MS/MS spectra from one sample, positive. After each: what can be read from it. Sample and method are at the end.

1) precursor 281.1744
strong (>30%): 87.0441 [C4H7O2+] 115.0389 [C5H7O3+] 121.1011 123.0803 [C8H11O+] 137.0596 [C8H9O2+] 143.0701 [C7H11O3+] 175.1116 [C12H15O+] 193.1221 [C12H17O2+] 217.1222 [C14H17O2+] 235.1327 [C14H19O3+] 281.1746 [C16H25O4+ (precursor)]
medium (5-30%): 171.1167 [C13H15+] 189.1271 [C13H17O+] 199.1114 [C14H15O+]
Annotation: Ion formula C16H25O4+; adduct and structure open. (p = 0.98). Retention time: 6.2 min.

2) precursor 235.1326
strong (>30%): 123.0803 [C8H11O+] 137.0596 [C8H9O2+] 217.1222 [C14H17O2+] 235.1322 [C14H19O3+ (precursor)]
medium (5-30%): 87.0441 [C4H7O2+] 115.0389 [C5H7O3+] 121.1010 139.0752 [C8H11O2+] 151.0752 [C9H11O2+] 171.1165 [C13H15+] 175.1115 [C12H15O+] 189.1271 [C13H17O+] 193.1220 [C12H17O2+] 199.1115 [C14H15O+]
Annotation: Ion formula C14H19O3+; adduct and structure open. (p = 0.99). Retention time: 6.2 min.

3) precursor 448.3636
strong (>30%): 89.0597 107.0855 [C8H11+] 109.1011 [C8H13+] 121.1011 163.1480 [C12H19+] 195.1226 [C8H19O5+] 219.2108 [C16H27+]
medium (5-30%): 69.0701 [C5H9+] 95.0854 [C7H11+] 123.1166 [C9H15+] 133.0856 135.1164 [C10H15+] 149.1324 [C11H17+] 151.0963 [C6H15O4+]
Annotation: Likely formula C24H46O6 ([M+NH4]+, ion C24H50NO6+). (p = 0.97). Retention time: 6.2 min.

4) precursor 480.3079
strong (>30%): 339.2892 [C21H39O3+]
medium (5-30%): 55.0547 [C4H7+] 57.0339 [C3H5O+] 57.0703 [C4H9+] 58.0656 [C3H8N+] 67.0546 [C5H7+] 69.0702 [C5H9+] 81.0700 [C6H9+] 83.0856 [C6H11+] 95.0854 [C7H11+] 97.1011 [C7H13+] 109.1011 [C8H13+] 121.1010 135.1168 [C10H15+]
Annotation: Level 3: LPE 18:1 | C23H46NO7P | [M+H]+. Retention time: 6.3 min.

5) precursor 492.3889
strong (>30%): 69.0702 [C5H9+] 89.0597 95.0854 [C7H11+] 107.0855 [C8H11+] 109.1011 [C8H13+] 121.1011 133.0857 135.1166 [C10H15+] 149.1326 [C11H17+] 151.0962 [C6H15O4+] 163.1480 [C12H19+] 195.1224 [C8H19O5+] 219.2106 [C16H27+] 239.1488 [C10H23O6+]
Annotation: Likely formula C26H50O7 ([M+NH4]+, ion C26H54NO7+). (p = 0.93). Retention time: 6.2 min.

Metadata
Source given for the study: environmental samples
Mass spectrometer: Q Exactive
Method: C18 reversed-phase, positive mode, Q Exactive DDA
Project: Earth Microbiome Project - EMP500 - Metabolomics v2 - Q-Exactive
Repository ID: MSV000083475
